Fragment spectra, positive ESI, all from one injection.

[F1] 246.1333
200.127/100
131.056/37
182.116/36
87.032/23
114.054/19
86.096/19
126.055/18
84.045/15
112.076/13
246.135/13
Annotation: Fragment formulas: 200.127 C10H18NO3+, 182.116 C10H16NO2+, 126.055 C6H8NO2+, 114.054 C5H8NO2+, 86.096 C5H12N+, 84.045 C4H6NO+. Ion C11H20NO5+, likely [M+H]+ of C11H19NO5; structure open. Retention time: 24 s.

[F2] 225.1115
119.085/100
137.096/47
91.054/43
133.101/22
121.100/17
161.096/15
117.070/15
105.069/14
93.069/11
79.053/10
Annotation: Main product ions: 137.096 C9H13O+, 119.085 C9H11+, 91.054 C7H7+. Composition C12H17O4+; not identified further. Retention time: 185 s.

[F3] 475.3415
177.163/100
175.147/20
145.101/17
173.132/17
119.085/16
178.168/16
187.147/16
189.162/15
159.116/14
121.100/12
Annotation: Fragments: 187.147 C14H19+, 177.163 C13H21+, 175.147 C13H19+, 173.132 C13H17+, 145.101 C11H13+, 119.085 C9H11+. Ion C29H47O5+, likely [M+H]+ of C29H46O5; structure open. Retention time: 302 s.

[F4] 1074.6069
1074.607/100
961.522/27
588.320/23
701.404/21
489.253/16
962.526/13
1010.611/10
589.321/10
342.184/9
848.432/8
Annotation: Ion C56H84N9O10S+, likely [M+H]+ of C56H83N9O10S; structure open. Retention time: 360 s.
Structure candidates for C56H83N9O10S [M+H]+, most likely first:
- CCC(C)C1N=C(O)C(CC(C)C)N=C(O)C(CC[S+](C)[O-])N=C(O)C(C(C)CC)N=C(O)C(C(C)C)N=C(O)C(Cc2ccccc2)N=C(O)C(Cc2ccccc2)N=C(O)C2CCCN2C(=O)C2CCCN2C1=O (0.49)
- Cyclolinopeptide C, CCC(C)C1NC(=O)C(CC[S+](C)[O-])NC(=O)C(C(C)CC)NC(=O)C(C(C)C)NC(=O)C(Cc2ccccc2)NC(=O)C(Cc2ccccc2)NC(=O)C2CCCN2C(=O)C2CCCN2C(=O)C(C(C)CC)NC1=O (0.18)
- none of these (0.33)

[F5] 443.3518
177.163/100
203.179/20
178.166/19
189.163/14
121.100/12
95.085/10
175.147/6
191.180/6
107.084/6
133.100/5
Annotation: Fragments: 203.179 C15H23+, 177.163 C13H21+. Ion C29H47O3+, likely [M+H]+ of C29H46O3; structure open. Retention time: 442 s.

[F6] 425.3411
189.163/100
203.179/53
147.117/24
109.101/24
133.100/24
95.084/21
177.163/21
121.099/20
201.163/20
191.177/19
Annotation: Fragments: 203.179 C15H23+, 189.163 C14H21+, 147.117 C11H15+, 109.101 C8H13+. Composition C29H45O2+; not identified further. Class: Prenol lipids. Retention time: 442 s.

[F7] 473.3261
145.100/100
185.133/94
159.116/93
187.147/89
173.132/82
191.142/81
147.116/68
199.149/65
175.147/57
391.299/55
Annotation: Assigned ions: 187.147 C14H19+, 185.133 C14H17+, 159.116 C12H15+, 145.100 C11H13+. Ion C29H45O5+, likely [M+H]+ of C29H44O5; structure open. Retention time: 314 s.

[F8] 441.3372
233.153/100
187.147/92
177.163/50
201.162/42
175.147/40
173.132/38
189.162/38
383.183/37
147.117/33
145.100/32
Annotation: Fragment formulas: 233.153 C15H21O2+, 187.147 C14H19+, 177.163 C13H21+. Composition C29H45O3+; not identified further. Retention time: 363 s.

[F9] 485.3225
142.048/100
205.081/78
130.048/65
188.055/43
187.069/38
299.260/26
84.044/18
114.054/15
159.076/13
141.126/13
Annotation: Fragments: 205.081 C7H13N2O5+, 142.048 C6H8NO3+, 130.048 C5H8NO3+. Ion C25H45N2O7+, likely [M+H]+ of C25H44N2O7; structure open. Retention time: 365 s.

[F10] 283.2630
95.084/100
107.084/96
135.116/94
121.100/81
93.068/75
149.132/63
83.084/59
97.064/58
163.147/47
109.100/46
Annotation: Peaks explained: 135.116 C10H15+, 121.100 C9H13+, 107.084 C8H11+, 95.084 C7H11+. Composition C18H35O2+; not identified further. Retention time: 425 s.

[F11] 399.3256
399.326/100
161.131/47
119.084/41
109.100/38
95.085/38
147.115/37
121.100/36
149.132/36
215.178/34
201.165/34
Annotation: Peaks explained: 161.131 C12H17+, 147.115 C11H15+, 121.100 C9H13+, 119.084 C9H11+, 109.100 C8H13+, 95.085 C7H11+. Composition C27H43O2+; not identified further. Retention time: 416 s.

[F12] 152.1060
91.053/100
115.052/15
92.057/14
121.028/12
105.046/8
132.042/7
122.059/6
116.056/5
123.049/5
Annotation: Peaks explained: 122.059 C7H8NO+, 91.053 C7H7+. Composition C9H14NO+; not identified further. Retention time: 43 s.

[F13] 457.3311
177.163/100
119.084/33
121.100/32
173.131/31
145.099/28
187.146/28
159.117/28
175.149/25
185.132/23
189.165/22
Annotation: Fragments: 177.163 C13H21+, 173.131 C13H17+, 121.100 C9H13+, 119.084 C9H11+. Ion C29H45O4+, likely [M+H]+ of C29H44O4; structure open. Retention time: 302 s.

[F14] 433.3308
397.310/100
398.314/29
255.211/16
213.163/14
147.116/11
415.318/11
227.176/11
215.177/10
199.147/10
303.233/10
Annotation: The precursor loses H4O2 (two waters) to 397.310. [M+H-H2O]+, C27H46O5, CC(CCCC(C)C1CCC2C3C(O)CC4CC(O)CCC4(C)C3CC(O)C12C)C(=O)O, trihydroxycholestanoic acid [level 2]. Retention time: 396 s.

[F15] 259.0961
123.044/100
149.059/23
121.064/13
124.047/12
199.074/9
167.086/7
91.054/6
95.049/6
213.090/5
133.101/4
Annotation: Fragments: 149.059 C9H9O2+, 123.044 C7H7O2+. Ion C15H15O4+, likely [M+H]+ of C15H14O4; structure open. Retention time: 239 s.
Structure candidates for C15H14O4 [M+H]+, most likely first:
- Demethylvestitol, Oc1ccc(C2COc3cc(O)ccc3C2)c(O)c1 (0.34)
- 3'-Hydroxyequol, Oc1ccc2c(c1)OCC(c1ccc(O)c(O)c1)C2 (0.03)
- none of these (0.63)

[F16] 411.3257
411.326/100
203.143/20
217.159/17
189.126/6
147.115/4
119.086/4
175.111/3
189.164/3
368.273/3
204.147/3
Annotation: Assigned ions: 217.159 C15H21O+, 203.143 C14H19O+. Composition C28H43O2+; not identified further. Retention time: 445 s.

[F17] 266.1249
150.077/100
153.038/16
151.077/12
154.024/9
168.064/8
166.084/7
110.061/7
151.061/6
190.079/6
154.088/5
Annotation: Peaks explained: 168.064 C8H10NO3+, 154.024 C5H4N3O3+, 153.038 C5H5N4O2+, 150.077 C6H8N5+. Ion C11H16N5O3+, likely [M+H]+ of C11H15N5O3; structure open. Retention time: 39 s.

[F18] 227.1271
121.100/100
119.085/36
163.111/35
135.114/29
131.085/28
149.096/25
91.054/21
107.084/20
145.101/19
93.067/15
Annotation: Fragment formulas: 121.100 C9H13+, 119.085 C9H11+. Ion C12H19O4+, likely [M+H]+ of C12H18O4; structure open. Retention time: 183 s.
Structure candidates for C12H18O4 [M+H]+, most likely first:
- 12-hydroxyjasmonic acid, O=C(O)CC1CCC(=O)C1CC=CCCO (0.16)
- 5-[4-(5-oxooxolan-2-yl)butyl]oxolan-2-one, O=C1CCC(CCCCC2CCC(=O)O2)O1 (0.10)
- 3-(2-oxo-1-oxaspiro[4.5]decan-4-yl)propanoic acid, O=C(O)CCC1CC(=O)OC12CCCCC2 (0.03)
- none of these (0.71)

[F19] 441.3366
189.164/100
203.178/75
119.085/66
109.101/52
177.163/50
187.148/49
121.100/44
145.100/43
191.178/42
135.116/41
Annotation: Peaks explained: 203.178 C15H23+, 189.164 C14H21+, 119.085 C9H11+. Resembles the [M+H-H2O]+ spectrum of arjunic acid (CC1(C)CCC2(C(=O)O)CCC3(C)C(=CCC4C5(C)CC(O)C(O)C(C)(C)C5CCC43C)C2C1O, m/z 471.3469); the precursor differs by -CH2O. 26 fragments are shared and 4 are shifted. That gives C29H45O3+. Treat the relationship as a lead only. Retention time: 340 s.

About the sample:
Source: Ceratotherium simum simum
Mass spectrometer: maXis
Study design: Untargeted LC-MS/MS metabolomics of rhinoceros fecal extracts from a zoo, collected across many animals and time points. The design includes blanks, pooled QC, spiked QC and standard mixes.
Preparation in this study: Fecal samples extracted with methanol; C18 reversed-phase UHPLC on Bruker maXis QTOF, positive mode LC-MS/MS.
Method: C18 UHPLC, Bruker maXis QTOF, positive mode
Extract: methanol
Material: feces
Title: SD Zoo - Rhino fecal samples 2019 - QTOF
Keywords: rhino, transition, fecal metabolome
Accession: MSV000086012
